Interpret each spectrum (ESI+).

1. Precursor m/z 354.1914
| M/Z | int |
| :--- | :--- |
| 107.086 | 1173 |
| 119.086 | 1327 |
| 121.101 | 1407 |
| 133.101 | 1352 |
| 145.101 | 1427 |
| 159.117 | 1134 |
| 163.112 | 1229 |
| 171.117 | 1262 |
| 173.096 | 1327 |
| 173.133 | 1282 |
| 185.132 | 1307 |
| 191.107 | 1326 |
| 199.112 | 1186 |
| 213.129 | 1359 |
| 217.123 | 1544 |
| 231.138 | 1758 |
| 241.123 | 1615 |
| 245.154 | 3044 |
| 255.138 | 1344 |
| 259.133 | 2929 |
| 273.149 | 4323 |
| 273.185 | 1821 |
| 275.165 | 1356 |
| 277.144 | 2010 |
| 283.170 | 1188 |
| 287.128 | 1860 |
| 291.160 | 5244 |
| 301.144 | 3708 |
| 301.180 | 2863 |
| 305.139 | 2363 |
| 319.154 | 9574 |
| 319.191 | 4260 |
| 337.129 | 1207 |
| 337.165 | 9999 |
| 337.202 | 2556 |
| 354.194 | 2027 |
C18H28NO6+; most likely C18H24O6 as [M+NH4]+. No structure assigned. Confidence 0.97. Retention 7.4 min.
Peaks:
- 107.086 C8H11+
- 119.086 C9H11+
- 121.101 C9H13+
- 133.101 C10H13+
- 145.101 C11H13+
- 159.117 C12H15+ (loss of C6H13NO6)
- 163.112 C11H15O+ (loss of C7H13NO5)
- 171.117 C13H15+ (loss of C5H13NO6)
- 173.096 C12H13O+ (loss of C6H15NO5)
- 173.133 C13H17+ (loss of C5H11NO6)
- 185.132 C14H17+ (loss of C4H11NO6)
- 191.107 C12H15O2+ (loss of C6H13NO4)
- 213.129 C15H17O+ (loss of C3H11NO5)
- 217.123 C14H17O2+ (loss of C4H11NO4)
- 231.138 C15H19O2+ (loss of C3H9NO4)
- 241.123 C16H17O2+ (loss of C2H11NO4)
- 245.154 C16H21O2+ (loss of C2H7NO4)
- 255.138 C17H19O2+ (loss of CH9NO4)
- 259.133 C16H19O3+ (loss of C2H9NO3)
- 273.149 C17H21O3+ (loss of CH7NO3)
- 275.165 C17H23O3+ (loss of CH5NO3)
- 277.144 C16H21O4+ (loss of C2H7NO2)
- 287.128 C17H19O4+ (loss of CH9NO2)
- 291.160 C17H23O4+ (loss of CH5NO2)
- 301.144 C18H21O4+ (loss of 2 H2O + NH3)
- 305.139 C17H21O5+ (loss of CH7NO)
- 319.154 C18H23O5+ (loss of H2O + NH3)
- 337.165 C18H25O6+ (loss of NH3)
- 354.194 C18H28NO6+ precursor

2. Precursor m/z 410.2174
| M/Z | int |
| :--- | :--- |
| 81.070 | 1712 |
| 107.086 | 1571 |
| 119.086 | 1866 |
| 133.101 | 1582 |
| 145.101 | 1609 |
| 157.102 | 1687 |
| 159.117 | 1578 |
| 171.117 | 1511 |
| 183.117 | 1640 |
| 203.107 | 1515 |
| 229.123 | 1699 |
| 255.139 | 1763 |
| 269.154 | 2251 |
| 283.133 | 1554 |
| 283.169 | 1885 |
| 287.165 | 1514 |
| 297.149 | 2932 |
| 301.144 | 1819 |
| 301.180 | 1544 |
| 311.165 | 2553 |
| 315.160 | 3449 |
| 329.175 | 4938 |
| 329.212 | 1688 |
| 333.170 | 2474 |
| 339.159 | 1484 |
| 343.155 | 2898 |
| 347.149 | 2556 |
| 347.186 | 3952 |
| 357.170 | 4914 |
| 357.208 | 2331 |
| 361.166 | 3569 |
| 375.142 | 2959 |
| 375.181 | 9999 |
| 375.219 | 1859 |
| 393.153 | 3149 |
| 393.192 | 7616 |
C21H32NO7+; most likely C21H28O7 as [M+NH4]+. No structure assigned. Confidence 0.98. Retention 7.4 min.
Peaks:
- 81.070 C6H9+
- 107.086 C8H11+
- 119.086 C9H11+
- 133.101 C10H13+
- 145.101 C11H13+
- 157.102 C12H13+
- 159.117 C12H15+
- 171.117 C13H15+
- 183.117 C14H15+
- 203.107 C13H15O2+
- 229.123 C15H17O2+ (loss of C6H15NO5)
- 269.154 C18H21O2+ (loss of C3H11NO5)
- 283.133 C18H19O3+ (loss of C3H13NO4)
- 283.169 C19H23O2+ (loss of C2H9NO5)
- 287.165 C18H23O3+ (loss of C3H9NO4)
- 297.149 C19H21O3+ (loss of C2H11NO4)
- 301.144 C18H21O4+ (loss of C3H11NO3)
- 301.180 C19H25O3+ (loss of C2H7NO4)
- 311.165 C20H23O3+ (loss of CH9NO4)
- 315.160 C19H23O4+ (loss of C2H9NO3)
- 329.175 C20H25O4+ (loss of CH7NO3)
- 333.170 C19H25O5+ (loss of C2H7NO2)
- 339.159 C21H23O4+ (loss of H9NO3)
- 343.155 C20H23O5+ (loss of CH9NO2)
- 347.149 C19H23O6+ (loss of C2H9NO)
- 347.186 C20H27O5+ (loss of CH5NO2)
- 357.170 C21H25O5+ (loss of 2 H2O + NH3)
- 361.166 C20H25O6+ (loss of CH7NO)
- 375.181 C21H27O6+ (loss of H2O + NH3)
- 393.192 C21H29O7+ (loss of NH3)

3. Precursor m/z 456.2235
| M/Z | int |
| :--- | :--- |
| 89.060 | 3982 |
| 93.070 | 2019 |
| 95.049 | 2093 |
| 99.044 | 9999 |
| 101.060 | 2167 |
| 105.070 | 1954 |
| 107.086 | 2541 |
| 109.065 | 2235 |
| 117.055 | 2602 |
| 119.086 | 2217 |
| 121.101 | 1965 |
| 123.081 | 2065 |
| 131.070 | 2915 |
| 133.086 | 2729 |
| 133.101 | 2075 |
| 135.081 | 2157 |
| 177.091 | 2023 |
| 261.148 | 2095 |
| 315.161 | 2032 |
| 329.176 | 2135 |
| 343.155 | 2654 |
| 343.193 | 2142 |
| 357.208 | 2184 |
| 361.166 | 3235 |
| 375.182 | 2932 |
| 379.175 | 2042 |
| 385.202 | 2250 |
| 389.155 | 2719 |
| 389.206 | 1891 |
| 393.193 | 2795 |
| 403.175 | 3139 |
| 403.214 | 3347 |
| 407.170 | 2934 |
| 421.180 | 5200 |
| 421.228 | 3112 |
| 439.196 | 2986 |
C22H34NO9+; most likely C22H30O9 as [M+NH4]+. No structure assigned. Confidence 0.96. Retention 7.4 min.
Peaks:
- 89.060 C4H9O2+
- 93.070 C7H9+
- 95.049 C6H7O+
- 99.044 C5H7O2+
- 101.060 C5H9O2+
- 105.070 C8H9+
- 107.086 C8H11+
- 109.065 C7H9O+
- 117.055 C5H9O3+
- 119.086 C9H11+
- 121.101 C9H13+
- 123.081 C8H11O+
- 131.070 C6H11O3+
- 133.086 C6H13O3+
- 133.101 C10H13+
- 135.081 C9H11O+
- 177.091 C11H13O2+
- 261.148 C16H21O3+ (loss of C6H13NO6)
- 315.161 C19H23O4+ (loss of C3H11NO5)
- 329.176 C20H25O4+ (loss of C2H9NO5)
- 343.155 C20H23O5+ (loss of C2H11NO4)
- 361.166 C20H25O6+ (loss of C2H9NO3)
- 375.182 C21H27O6+ (loss of CH7NO3)
- 379.175 C20H27O7+ (loss of C2H7NO2)
- 389.206 C18H31NO8+•
- 393.193 C21H29O7+ (loss of CH5NO2)
- 403.175 C22H27O7+ (loss of 2 H2O + NH3)
- 407.170 C21H27O8+ (loss of CH7NO)
- 439.196 C22H31O9+ (loss of NH3)

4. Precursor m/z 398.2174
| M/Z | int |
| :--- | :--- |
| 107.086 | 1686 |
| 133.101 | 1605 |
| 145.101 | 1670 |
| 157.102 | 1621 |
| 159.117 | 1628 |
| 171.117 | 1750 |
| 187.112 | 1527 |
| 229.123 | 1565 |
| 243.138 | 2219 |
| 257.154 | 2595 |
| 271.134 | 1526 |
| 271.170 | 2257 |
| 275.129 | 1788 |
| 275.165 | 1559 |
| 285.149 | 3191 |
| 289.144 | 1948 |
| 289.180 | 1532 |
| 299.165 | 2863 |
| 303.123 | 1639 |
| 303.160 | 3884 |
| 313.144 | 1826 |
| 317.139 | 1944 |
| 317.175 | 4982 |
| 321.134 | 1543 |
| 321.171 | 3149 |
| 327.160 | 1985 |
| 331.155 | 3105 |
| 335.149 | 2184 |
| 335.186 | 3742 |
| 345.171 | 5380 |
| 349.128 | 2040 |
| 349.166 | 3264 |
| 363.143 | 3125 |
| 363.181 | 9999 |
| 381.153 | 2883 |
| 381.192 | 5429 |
C20H32NO7+; most likely C20H28O7 as [M+NH4]+. No structure assigned. Confidence 0.99. Retention 7.4 min.
Peaks:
- 107.086 C8H11+
- 133.101 C10H13+
- 145.101 C11H13+
- 157.102 C12H13+
- 159.117 C12H15+
- 171.117 C13H15+
- 187.112 C13H15O+
- 257.154 C17H21O2+ (loss of C3H11NO5)
- 271.134 C17H19O3+ (loss of C3H13NO4)
- 271.170 C18H23O2+ (loss of C2H9NO5)
- 275.165 C17H23O3+ (loss of C3H9NO4)
- 285.149 C18H21O3+ (loss of C2H11NO4)
- 289.144 C17H21O4+ (loss of C3H11NO3)
- 289.180 C18H25O3+ (loss of C2H7NO4)
- 299.165 C19H23O3+ (loss of CH9NO4)
- 303.123 C17H19O5+ (loss of C3H13NO2)
- 303.160 C18H23O4+ (loss of C2H9NO3)
- 313.144 C19H21O4+ (loss of CH11NO3)
- 317.139 C18H21O5+ (loss of C2H11NO2)
- 317.175 C19H25O4+ (loss of CH7NO3)
- 321.134 C17H21O6+ (loss of C3H11NO)
- 321.171 C18H25O5+ (loss of C2H7NO2)
- 327.160 C20H23O4+ (loss of H9NO3)
- 331.155 C19H23O5+ (loss of CH9NO2)
- 335.149 C18H23O6+ (loss of C2H9NO)
- 335.186 C19H27O5+ (loss of CH5NO2)
- 345.171 C20H25O5+ (loss of 2 H2O + NH3)
- 349.166 C19H25O6+ (loss of CH7NO)
- 363.181 C20H27O6+ (loss of H2O + NH3)
- 381.192 C20H29O7+ (loss of NH3)

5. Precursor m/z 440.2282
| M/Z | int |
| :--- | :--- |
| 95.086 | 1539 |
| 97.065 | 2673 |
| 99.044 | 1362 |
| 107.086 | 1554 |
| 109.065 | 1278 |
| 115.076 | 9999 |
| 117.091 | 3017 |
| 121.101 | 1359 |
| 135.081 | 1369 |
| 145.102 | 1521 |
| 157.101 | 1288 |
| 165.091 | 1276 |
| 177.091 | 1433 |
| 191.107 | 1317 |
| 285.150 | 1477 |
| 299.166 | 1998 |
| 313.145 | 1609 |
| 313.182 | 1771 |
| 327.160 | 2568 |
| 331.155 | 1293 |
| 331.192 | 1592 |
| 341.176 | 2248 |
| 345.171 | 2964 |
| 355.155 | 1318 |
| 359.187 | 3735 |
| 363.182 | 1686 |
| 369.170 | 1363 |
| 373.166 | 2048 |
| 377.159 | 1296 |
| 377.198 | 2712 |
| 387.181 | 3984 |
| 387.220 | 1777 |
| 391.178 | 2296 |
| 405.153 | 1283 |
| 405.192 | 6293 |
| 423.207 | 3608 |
C22H34NO8+; most likely C22H30O8 as [M+NH4]+. No structure assigned. Confidence 0.99. Retention 7.4 min.
Peaks:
- 95.086 C7H11+
- 97.065 C6H9O+
- 99.044 C5H7O2+
- 107.086 C8H11+
- 109.065 C7H9O+
- 115.076 C6H11O2+
- 117.091 C6H13O2+
- 121.101 C9H13+
- 135.081 C9H11O+
- 145.102 C11H13+
- 157.101 C12H13+
- 165.091 C10H13O2+
- 177.091 C11H13O2+
- 191.107 C12H15O2+
- 313.145 C19H21O4+ (loss of C3H13NO4)
- 327.160 C20H23O4+ (loss of C2H11NO4)
- 331.155 C19H23O5+ (loss of C3H11NO3)
- 355.155 C21H23O5+ (loss of CH11NO3)
- 369.170 C22H25O5+ (loss of H9NO3)
- 373.166 C21H25O6+ (loss of CH9NO2)
- 377.159 C20H25O7+ (loss of C2H9NO)
- 387.181 C22H27O6+ (loss of 2 H2O + NH3)
- 405.192 C22H29O7+ (loss of H2O + NH3)

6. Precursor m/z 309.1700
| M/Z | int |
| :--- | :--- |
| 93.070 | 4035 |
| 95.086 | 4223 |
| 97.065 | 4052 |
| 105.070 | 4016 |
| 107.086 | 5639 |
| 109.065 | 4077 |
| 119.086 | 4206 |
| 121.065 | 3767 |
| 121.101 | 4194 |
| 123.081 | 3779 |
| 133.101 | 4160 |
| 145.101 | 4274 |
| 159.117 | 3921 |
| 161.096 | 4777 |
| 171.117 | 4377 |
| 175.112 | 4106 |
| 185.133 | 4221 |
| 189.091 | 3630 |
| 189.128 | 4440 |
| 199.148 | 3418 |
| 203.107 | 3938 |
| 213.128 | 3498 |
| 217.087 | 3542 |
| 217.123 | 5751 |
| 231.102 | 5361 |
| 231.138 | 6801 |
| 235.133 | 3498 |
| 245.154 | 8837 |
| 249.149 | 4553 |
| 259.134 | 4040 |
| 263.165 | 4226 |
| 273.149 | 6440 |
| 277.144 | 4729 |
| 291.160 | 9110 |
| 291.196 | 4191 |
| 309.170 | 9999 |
The ion is C17H25O5+. Confidence 1.00. Retention 7.4 min.
Peaks:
- 93.070 C7H9+
- 95.086 C7H11+
- 97.065 C6H9O+
- 105.070 C8H9+
- 107.086 C8H11+
- 109.065 C7H9O+
- 119.086 C9H11+ (loss of C8H14O5)
- 121.065 C8H9O+ (loss of C9H16O4)
- 121.101 C9H13+ (loss of C8H12O5)
- 123.081 C8H11O+ (loss of C9H14O4)
- 133.101 C10H13+ (loss of C7H12O5)
- 145.101 C11H13+ (loss of C6H12O5)
- 159.117 C12H15+ (loss of C5H10O5)
- 161.096 C11H13O+ (loss of C6H12O4)
- 171.117 C13H15+ (loss of C4H10O5)
- 175.112 C12H15O+ (loss of C5H10O4)
- 185.133 C14H17+ (loss of C3H8O5)
- 189.091 C12H13O2+ (loss of C5H12O3)
- 189.128 C13H17O+ (loss of C4H8O4)
- 199.148 C15H19+ (loss of C2H6O5)
- 203.107 C13H15O2+ (loss of C4H10O3)
- 213.128 C15H17O+ (loss of C2H8O4)
- 217.123 C14H17O2+ (loss of C3H8O3)
- 231.102 C14H15O3+ (loss of C3H10O2)
- 231.138 C15H19O2+ (loss of C2H6O3)
- 235.133 C14H19O3+ (loss of C3H6O2)
- 245.154 C16H21O2+ (loss of CH2O2 + H2O)
- 249.149 C15H21O3+ (loss of C2H4O2)
- 259.134 C16H19O3+ (loss of CH6O2)
- 263.165 C16H23O3+ (loss of CH2O2)
- 273.149 C17H21O3+ (loss of 2 H2O)
- 277.144 C16H21O4+ (loss of CH4O)
- 291.160 C17H23O4+ (loss of H2O)
- 309.170 C17H25O5+ precursor

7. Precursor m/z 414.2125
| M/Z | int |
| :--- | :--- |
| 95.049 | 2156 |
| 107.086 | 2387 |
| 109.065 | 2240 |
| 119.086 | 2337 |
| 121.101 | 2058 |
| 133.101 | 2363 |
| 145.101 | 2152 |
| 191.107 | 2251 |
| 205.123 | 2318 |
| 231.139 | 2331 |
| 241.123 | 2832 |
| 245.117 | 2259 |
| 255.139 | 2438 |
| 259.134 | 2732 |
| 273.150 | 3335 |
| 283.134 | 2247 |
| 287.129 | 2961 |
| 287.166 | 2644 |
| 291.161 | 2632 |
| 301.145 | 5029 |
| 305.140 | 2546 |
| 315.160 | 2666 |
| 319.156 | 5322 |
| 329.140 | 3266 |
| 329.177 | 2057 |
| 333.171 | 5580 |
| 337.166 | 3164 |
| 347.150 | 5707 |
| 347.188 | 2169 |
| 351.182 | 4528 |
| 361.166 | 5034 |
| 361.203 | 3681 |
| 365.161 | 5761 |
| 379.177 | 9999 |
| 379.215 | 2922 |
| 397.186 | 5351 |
C20H32NO8+; most likely C20H28O8 as [M+NH4]+. No structure assigned. Confidence 0.99. Retention 7.4 min.
Peaks:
- 95.049 C6H7O+
- 107.086 C8H11+
- 109.065 C7H9O+
- 119.086 C9H11+
- 121.101 C9H13+
- 133.101 C10H13+
- 145.101 C11H13+
- 191.107 C12H15O2+
- 205.123 C13H17O2+
- 231.139 C15H19O2+ (loss of C5H13NO6)
- 255.139 C17H19O2+ (loss of C3H13NO6)
- 315.160 C19H23O4+ (loss of CH9NO4)
- 337.166 C18H25O6+ (loss of C2H7NO2)
- 347.150 C19H23O6+ (loss of CH9NO2)
- 361.166 C20H25O6+ (loss of 2 H2O + NH3)
- 365.161 C19H25O7+ (loss of CH7NO)
- 379.177 C20H27O7+ (loss of H2O + NH3)
- 397.186 C20H29O8+ (loss of NH3)

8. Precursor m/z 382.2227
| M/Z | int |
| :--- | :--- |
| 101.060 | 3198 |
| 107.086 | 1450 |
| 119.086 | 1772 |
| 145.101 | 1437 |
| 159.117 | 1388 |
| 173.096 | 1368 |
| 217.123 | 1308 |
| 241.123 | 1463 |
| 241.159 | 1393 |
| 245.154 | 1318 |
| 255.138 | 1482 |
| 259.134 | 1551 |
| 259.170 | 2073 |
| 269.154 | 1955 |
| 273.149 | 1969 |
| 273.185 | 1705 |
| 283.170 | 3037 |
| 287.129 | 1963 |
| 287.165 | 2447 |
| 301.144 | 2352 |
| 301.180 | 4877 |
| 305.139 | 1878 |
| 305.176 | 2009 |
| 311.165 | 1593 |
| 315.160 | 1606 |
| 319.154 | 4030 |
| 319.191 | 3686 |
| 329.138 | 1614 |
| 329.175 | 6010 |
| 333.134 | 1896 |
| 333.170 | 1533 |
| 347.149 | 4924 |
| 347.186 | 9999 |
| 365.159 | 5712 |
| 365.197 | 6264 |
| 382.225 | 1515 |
C20H32NO6+; most likely C20H28O6 as [M+NH4]+. No structure assigned. Confidence 0.98. Retention 7.4 min.
Peaks:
- 101.060 C5H9O2+
- 107.086 C8H11+
- 119.086 C9H11+
- 145.101 C11H13+
- 159.117 C12H15+
- 173.096 C12H13O+
- 217.123 C14H17O2+ (loss of C6H15NO4)
- 241.159 C17H21O+ (loss of C3H11NO5)
- 245.154 C16H21O2+ (loss of C4H11NO4)
- 255.138 C17H19O2+ (loss of C3H13NO4)
- 259.170 C17H23O2+ (loss of C3H9NO4)
- 269.154 C18H21O2+ (loss of C2H11NO4)
- 273.149 C17H21O3+ (loss of C3H11NO3)
- 273.185 C18H25O2+ (loss of C2H7NO4)
- 283.170 C19H23O2+ (loss of CH9NO4)
- 287.129 C17H19O4+ (loss of C3H13NO2)
- 287.165 C18H23O3+ (loss of C2H9NO3)
- 301.144 C18H21O4+ (loss of C2H11NO2)
- 301.180 C19H25O3+ (loss of CH7NO3)
- 305.139 C17H21O5+ (loss of C3H11NO)
- 305.176 C18H25O4+ (loss of C2H7NO2)
- 311.165 C20H23O3+ (loss of H9NO3)
- 315.160 C19H23O4+ (loss of CH9NO2)
- 319.154 C18H23O5+ (loss of C2H9NO)
- 319.191 C19H27O4+ (loss of CH5NO2)
- 329.175 C20H25O4+ (loss of 2 H2O + NH3)
- 333.170 C19H25O5+ (loss of CH7NO)
- 347.186 C20H27O5+ (loss of H2O + NH3)
- 365.197 C20H29O6+ (loss of NH3)
- 382.225 C20H32NO6+ precursor

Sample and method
Source given for the study: environmental samples
Acquired on: Q Exactive
Study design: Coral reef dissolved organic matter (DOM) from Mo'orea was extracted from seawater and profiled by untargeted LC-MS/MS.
Setting: coral reef, Mo'orea
Method: Q Exactive LC-MS/MS, PPL extract
Material: seawater DOM (PPL extract)
Data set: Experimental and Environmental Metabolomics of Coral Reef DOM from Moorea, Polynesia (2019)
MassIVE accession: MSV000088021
